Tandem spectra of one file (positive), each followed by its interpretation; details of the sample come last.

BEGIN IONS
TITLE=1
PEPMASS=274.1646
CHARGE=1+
266.1760 31
239.1277 100 C13H19O4+ (loss of H2O + NH3)
221.1177 76 C13H17O3+ (loss of 2 H2O + NH3)
211.1335 77
193.1227 75 C12H17O2+ (loss of CH7NO3)
113.0596 78 C6H9O2+
101.9501 33
END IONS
C13H24NO5+; most likely C13H20O5 as [M+NH4]+. No structure assigned. Confidence 0.97. Retention time: 27.6 min. Collision energy 30.

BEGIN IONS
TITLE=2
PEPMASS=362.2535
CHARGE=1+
115.0757 36 C6H11O2+
113.0600 55 C6H9O2+
104.9917 58
101.0597 60 C5H9O2+
99.0442 100 C5H7O2+
97.0646 82 C6H9O+
74.0964 54 C4H12N+
59.0599 32
END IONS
The ion is C18H36NO6+. Confidence 0.92. Retention time: 27.5 min. Collision energy 30.

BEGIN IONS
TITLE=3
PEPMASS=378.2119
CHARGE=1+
131.0698 33 C6H11O3+
123.0801 42 C8H11O+
115.0750 45 C6H11O2+
113.0593 47 C6H9O2+
111.0800 30 C7H11O+
101.0595 46 C5H9O2+
99.0437 98 C5H7O2+
97.0646 100 C6H9O+
85.0646 29 C5H9O+
74.0963 59
71.0489 37 C4H7O+
59.0490 30 C3H7O+
57.0334 52 C3H5O+
55.0541 30 C4H7+
END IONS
The ion is C17H32NO8+. Confidence 0.91. Retention time: 27.7 min. Collision energy 30.

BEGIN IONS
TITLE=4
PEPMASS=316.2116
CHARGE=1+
123.1171 83 C9H15+
111.0806 98 C7H11O+
111.0438 97 C6H7O2+
102.0909 80 C5H12NO+
88.1120 100 C5H14N+
END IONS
The ion is C16H30NO5+. Confidence 0.95. Retention time: 27.6 min. Collision energy 30.

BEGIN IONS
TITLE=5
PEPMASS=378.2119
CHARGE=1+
141.0908 28 C8H13O2+
131.0698 28 C6H11O3+
123.0803 42 C8H11O+
115.0750 34 C6H11O2+
113.0593 44 C6H9O2+
111.0801 30 C7H11O+
101.0593 42 C5H9O2+
99.0438 100 C5H7O2+
97.0645 88 C6H9O+
74.0963 48
71.0491 27 C4H7O+
59.0603 28
57.0334 45 C3H5O+
55.0541 34 C4H7+
END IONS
The ion is C17H32NO8+. Confidence 0.91. Retention time: 27.4 min. Collision energy 30.

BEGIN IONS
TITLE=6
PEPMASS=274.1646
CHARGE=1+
239.1274 100 C13H19O4+ (loss of H2O + NH3)
228.0578 43
221.1173 62 C13H17O3+ (loss of 2 H2O + NH3)
211.1324 95 C12H19O3+ (loss of CH5NO2)
193.1223 70 C12H17O2+ (loss of CH7NO3)
113.0592 91 C6H9O2+
END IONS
C13H24NO5+; most likely C13H20O5 as [M+NH4]+. No structure assigned. Confidence 0.98. Retention time: 27.5 min. Collision energy 30.

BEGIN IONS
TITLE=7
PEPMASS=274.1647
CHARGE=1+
239.1273 100 C13H19O4+ (loss of H2O + NH3)
221.1169 70 C13H17O3+ (loss of 2 H2O + NH3)
193.1225 83 C12H17O2+ (loss of CH7NO3)
113.0594 63 C6H9O2+
END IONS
The ion is C13H24NO5+. Confidence 0.96. Retention time: 27.7 min. Collision energy 30.

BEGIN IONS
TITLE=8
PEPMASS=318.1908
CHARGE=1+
169.0859 13 C9H13O3+
157.0857 36 C8H13O3+
137.0958 15 C9H13O+
123.0802 28 C8H11O+
115.0751 49 C6H11O2+
113.0594 41 C6H9O2+
111.0801 16 C7H11O+
109.1010 13 C8H13+
109.0643 16 C7H9O+
101.0595 44 C5H9O2+
99.0438 100 C5H7O2+
97.0646 81 C6H9O+
95.0851 21 C7H11+
69.0697 14 C5H9+
END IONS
The ion is C15H28NO6+. Confidence 0.94. Retention time: 27.5 min. Collision energy 30.

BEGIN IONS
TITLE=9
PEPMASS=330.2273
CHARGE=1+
169.0865 72 C9H13O3+
134.8207 73
113.0592 72 C6H9O2+
88.1115 100
59.0059 66
END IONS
The ion is C17H32NO5+. Confidence 0.95. Retention time: 27.8 min. Collision energy 30.

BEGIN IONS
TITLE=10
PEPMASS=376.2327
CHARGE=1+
169.0857 21 C9H13O3+
157.0855 27 C8H13O3+
123.0801 39 C8H11O+
115.0751 40 C6H11O2+
113.0595 59 C6H9O2+
111.0800 27 C7H11O+
109.0646 20 C7H9O+
101.0596 32 C5H9O2+
99.0439 80 C5H7O2+
97.0646 70 C6H9O+
95.0854 21 C7H11+
88.1119 100
74.0962 36
59.0602 45
END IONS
Ion formula probably C18H34NO7+. Confidence 0.65. Retention time: 27.8 min. Collision energy 30.

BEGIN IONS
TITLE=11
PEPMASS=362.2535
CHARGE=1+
334.7599 34
115.0749 55 C6H11O2+
113.0589 64 C6H9O2+
104.9924 40
101.0594 39 C5H9O2+
99.0440 100 C5H7O2+
97.0646 65 C6H9O+
95.1178 36
88.1120 39 C5H14N+
74.0962 41 C4H12N+
END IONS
The ion is C18H36NO6+. Confidence 0.92. Retention time: 27.7 min. Collision energy 30.

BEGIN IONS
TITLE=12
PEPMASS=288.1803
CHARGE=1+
227.1992 40
211.0387 28
192.2421 31
138.0799 30
123.0810 37 C8H11O+
106.0863 100 C4H12NO2+
88.0756 58 C4H10NO+
END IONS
The ion is C14H26NO5+. Confidence 0.97. Retention time: 27.6 min. Collision energy 30.
Chance of each structure for C14H25NO5 [M+H]+: O=C(O)CC1(CC(=O)N(CCO)CCO)CCCCC1 0.16; none of these 0.84

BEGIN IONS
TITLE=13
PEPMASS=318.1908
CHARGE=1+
169.0857 12 C9H13O3+
157.0856 39 C8H13O3+
137.0954 18 C9H13O+
123.0801 29 C8H11O+
115.0751 51 C6H11O2+
113.0594 49 C6H9O2+
111.0799 14 C7H11O+
109.1009 13 C8H13+
109.0646 19 C7H9O+
101.0594 50 C5H9O2+
99.0438 100 C5H7O2+
97.0646 80 C6H9O+
95.0852 21 C7H11+
74.0964 16
END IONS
The ion is C15H28NO6+. Confidence 0.94. Retention time: 27.8 min. Collision energy 30.

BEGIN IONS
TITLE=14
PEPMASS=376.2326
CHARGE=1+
169.0854 24 C9H13O3+
157.0857 29 C8H13O3+
137.0956 21 C9H13O+
123.0801 48 C8H11O+
115.0751 40 C6H11O2+
113.0594 56 C6H9O2+
111.0800 23 C7H11O+
101.0596 32 C5H9O2+
99.0438 79 C5H7O2+
97.0646 67 C6H9O+
95.0852 19 C7H11+
88.1118 100
74.0963 35
59.0602 49
END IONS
Ion formula probably C18H34NO7+. Confidence 0.65. Retention time: 27.6 min. Collision energy 30.

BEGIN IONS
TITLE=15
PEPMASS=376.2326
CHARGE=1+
169.0857 25 C9H13O3+
157.0858 27 C8H13O3+
123.0802 44 C8H11O+
115.0750 39 C6H11O2+
113.0595 65 C6H9O2+
111.0801 22 C7H11O+
109.0645 20 C7H9O+
101.0593 34 C5H9O2+
99.0438 75 C5H7O2+
97.0645 62 C6H9O+
88.1119 100
74.0963 34
60.0807 22
59.0603 45
END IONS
Ion formula probably C18H34NO7+. Confidence 0.65. Retention time: 27.4 min. Collision energy 30.

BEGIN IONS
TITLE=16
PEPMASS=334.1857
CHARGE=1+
169.0858 23 C9H13O3+
131.0701 33 C6H11O3+
123.0801 23 C8H11O+
115.0751 36 C6H11O2+
113.0594 86 C6H9O2+
111.0802 30 C7H11O+
111.0438 16 C6H7O2+
109.0646 27 C7H9O+
101.0595 57 C5H9O2+
99.0438 32 C5H7O2+
97.0646 100 C6H9O+
95.0853 24 C7H11+
69.0697 21 C5H9+
59.0491 16 C3H7O+
END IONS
C15H28NO7+; most likely C15H24O7 as [M+NH4]+. No structure assigned. Confidence 0.90. Retention time: 27.5 min. Collision energy 30.

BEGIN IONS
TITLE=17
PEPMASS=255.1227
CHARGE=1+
237.1871 78
195.1374 77
111.0440 100 C6H7O2+
109.1013 80 C8H13+
76.9457 51
END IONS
The ion is C13H19O5+. This ion alone may not settle the call. Confidence 0.94. Retention time: 27.4 min. Collision energy 30.

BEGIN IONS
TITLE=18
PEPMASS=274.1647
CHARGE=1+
239.1280 99 C13H19O4+ (loss of H2O + NH3)
221.1171 88 C13H17O3+ (loss of 2 H2O + NH3)
193.1234 54
113.0596 100 C6H9O2+
111.0435 37 C6H7O2+
END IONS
The ion is C13H24NO5+. Confidence 0.97. Retention time: 27.4 min. Collision energy 30.

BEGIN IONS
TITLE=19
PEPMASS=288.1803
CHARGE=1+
113.0588 35 C6H9O2+
106.0861 100 C4H12NO2+
94.8665 34
88.0753 35 C4H10NO+
END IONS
The ion is C14H26NO5+. Confidence 0.97. Retention time: 27.5 min. Collision energy 30.

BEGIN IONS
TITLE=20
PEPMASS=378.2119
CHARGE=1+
123.0803 37 C8H11O+
115.0749 48 C6H11O2+
113.0593 49 C6H9O2+
111.0801 39 C7H11O+
101.0594 52 C5H9O2+
99.0439 98 C5H7O2+
97.0645 100 C6H9O+
88.1118 32
85.0646 34 C5H9O+
74.0962 55
71.0489 39 C4H7O+
59.0490 32 C3H7O+
57.0334 56 C3H5O+
55.0541 32 C4H7+
END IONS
The ion is C17H32NO8+. Confidence 0.91. Retention time: 27.6 min. Collision energy 30.

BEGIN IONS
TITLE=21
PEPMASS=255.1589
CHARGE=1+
123.0801 88 C8H11O+
111.0437 100 C6H7O2+
97.0650 74 C6H9O+
END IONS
The ion is C14H23O4+. Confidence 0.91. Retention time: 27.7 min. Collision energy 30.

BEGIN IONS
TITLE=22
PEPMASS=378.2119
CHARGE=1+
131.0699 35 C6H11O3+
123.0804 47 C8H11O+
115.0752 40 C6H11O2+
113.0595 47 C6H9O2+
111.0803 30 C7H11O+
101.0595 45 C5H9O2+
99.0439 100 C5H7O2+
97.0646 95 C6H9O+
85.0646 32 C5H9O+
74.0963 52
71.0491 30 C4H7O+
59.0491 30 C3H7O+
57.0334 52 C3H5O+
55.0541 32 C4H7+
END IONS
The ion is C17H32NO8+. Confidence 0.91. Retention time: 27.8 min. Collision energy 30.

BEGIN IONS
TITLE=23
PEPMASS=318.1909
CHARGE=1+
169.0855 14 C9H13O3+
157.0856 45 C8H13O3+
137.0957 19 C9H13O+
123.0804 34 C8H11O+
115.0750 58 C6H11O2+
113.0594 47 C6H9O2+
111.0802 17 C7H11O+
109.1012 15 C8H13+
109.0645 19 C7H9O+
101.0594 48 C5H9O2+
99.0438 100 C5H7O2+
97.0646 87 C6H9O+
95.0854 26 C7H11+
74.0964 14
END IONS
The ion is C15H28NO6+. Confidence 0.94. Retention time: 27.9 min. Collision energy 30.

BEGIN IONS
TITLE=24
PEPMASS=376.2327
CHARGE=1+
157.0857 33 C8H13O3+
123.0801 47 C8H11O+
115.0750 36 C6H11O2+
113.0594 64 C6H9O2+
111.0799 28 C7H11O+
109.0645 24 C7H9O+
101.0595 43 C5H9O2+
99.0438 77 C5H7O2+
97.0646 77 C6H9O+
95.0852 19 C7H11+
88.1118 100
74.0962 39
60.0806 19
59.0602 44
END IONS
Ion formula probably C18H34NO7+. Confidence 0.65. Retention time: 27.7 min. Collision energy 30.

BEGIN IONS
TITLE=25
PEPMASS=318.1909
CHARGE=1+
169.0857 13 C9H13O3+
157.0858 37 C8H13O3+
137.0956 20 C9H13O+
123.0802 28 C8H11O+
115.0751 49 C6H11O2+
113.0595 46 C6H9O2+
111.0802 15 C7H11O+
109.1008 13 C8H13+
109.0645 14 C7H9O+
101.0594 48 C5H9O2+
99.0438 100 C5H7O2+
97.0646 81 C6H9O+
95.0854 19 C7H11+
69.0697 13 C5H9+
END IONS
The ion is C15H28NO6+. Confidence 0.94. Retention time: 27.6 min. Collision energy 30.

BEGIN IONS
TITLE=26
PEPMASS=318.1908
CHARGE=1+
157.0857 45 C8H13O3+
137.0959 19 C9H13O+
123.0802 31 C8H11O+
115.0751 53 C6H11O2+
113.0595 52 C6H9O2+
111.0803 18 C7H11O+
109.1006 15 C8H13+
109.0646 17 C7H9O+
101.0594 49 C5H9O2+
99.0439 100 C5H7O2+
97.0645 85 C6H9O+
95.0853 25 C7H11+
74.0964 13
69.0698 14 C5H9+
END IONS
The ion is C15H28NO6+. Confidence 0.98. Retention time: 27.3 min. Collision energy 30.

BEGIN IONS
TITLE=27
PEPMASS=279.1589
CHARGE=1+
262.3124 18
235.2843 16
205.1913 17
149.0231 100 C8H5O3+
144.1030 19
90.0264 14
62.9486 16
END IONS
The ion is C16H23O4+. Class: Benzene and substituted derivatives. Confidence 0.95. Retention time: 27.8 min. Collision energy 30.
Chance of each structure for C16H22O4 [M+H]+: Octyl hydrogen phthalate, CCCCCCCCOC(=O)c1ccccc1C(=O)O 0.13; Diisobutyl phthalate, CC(C)COC(=O)c1ccccc1C(=O)OCC(C)C 0.04; Dibutyl phthalate, CCCCOC(=O)c1ccccc1C(=O)OCCCC 0.04; none of these 0.79

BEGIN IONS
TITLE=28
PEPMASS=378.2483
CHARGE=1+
132.0783 49
123.0801 81 C8H11O+
113.0602 42 C6H9O2+
101.0597 66 C5H9O2+
99.0439 95 C5H7O2+
97.0649 100 C6H9O+
85.0643 44 C5H9O+
77.8919 45
74.0961 92 C4H12N+
59.0491 49 C3H7O+
57.0334 95 C3H5O+
55.0542 73 C4H7+
END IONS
The ion is C18H36NO7+. Confidence 0.96. Retention time: 27.8 min. Collision energy 30.

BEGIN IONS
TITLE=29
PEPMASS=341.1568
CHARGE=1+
341.1567 88 C15H26NaO7+ precursor
209.0769 76
121.1009 82 C9H13+
97.0644 69 C6H9O+
95.0855 100 C7H11+
END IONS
The ion is C15H26NaO7+. This ion alone may not settle the call. Confidence 0.90. Retention time: 27.7 min. Collision energy 30.

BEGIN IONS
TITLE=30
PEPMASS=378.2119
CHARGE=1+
142.0983 30
141.0906 32 C8H13O2+
131.0698 30 C6H11O3+
123.0802 43 C8H11O+
115.0749 40 C6H11O2+
113.0593 53 C6H9O2+
111.0803 35 C7H11O+
101.0595 44 C5H9O2+
99.0438 100 C5H7O2+
97.0645 96 C6H9O+
85.0647 37 C5H9O+
74.0963 53
71.0490 36 C4H7O+
57.0334 53 C3H5O+
END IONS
The ion is C17H32NO8+. Confidence 0.91. Retention time: 27.5 min. Collision energy 30.

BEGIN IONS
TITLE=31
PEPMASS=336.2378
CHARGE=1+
169.0846 46
115.0751 71 C6H11O2+
101.0596 100 C5H9O2+
97.0648 68 C6H9O+
END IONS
The ion is C16H34NO6+. Confidence 0.99. Retention time: 27.7 min. Collision energy 30.

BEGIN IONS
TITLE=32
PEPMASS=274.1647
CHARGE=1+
252.1832 28
239.1275 100 C13H19O4+ (loss of H2O + NH3)
225.8426 31
221.1159 44 C13H17O3+ (loss of 2 H2O + NH3)
220.2686 29
211.1325 41 C12H19O3+ (loss of CH5NO2)
193.1214 63 C12H17O2+ (loss of CH7NO3)
147.1162 31 C11H15+
113.0597 47 C6H9O2+
111.0802 44 C7H11O+
111.0447 32 C6H7O2+
68.0325 33
END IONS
C13H24NO5+; most likely C13H20O5 as [M+NH4]+. No structure assigned. Confidence 0.93. Retention time: 27.9 min. Collision energy 30.

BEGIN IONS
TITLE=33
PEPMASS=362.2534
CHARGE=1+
233.2401 38
115.0748 50 C6H11O2+
113.0596 60 C6H9O2+
104.9925 48
101.0594 63 C5H9O2+
99.0440 100 C5H7O2+
97.0647 76 C6H9O+
94.1210 36
88.1119 58 C5H14N+
84.0340 43
74.0968 38 C4H12N+
END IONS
The ion is C18H36NO6+. Confidence 0.92. Retention time: 27.6 min. Collision energy 30.

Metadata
Mass spectrometer: Thermo Orbitrap ID-X Tribrid
Method: positive mode lipidomics, C18
Run type: pooled QC
Sample: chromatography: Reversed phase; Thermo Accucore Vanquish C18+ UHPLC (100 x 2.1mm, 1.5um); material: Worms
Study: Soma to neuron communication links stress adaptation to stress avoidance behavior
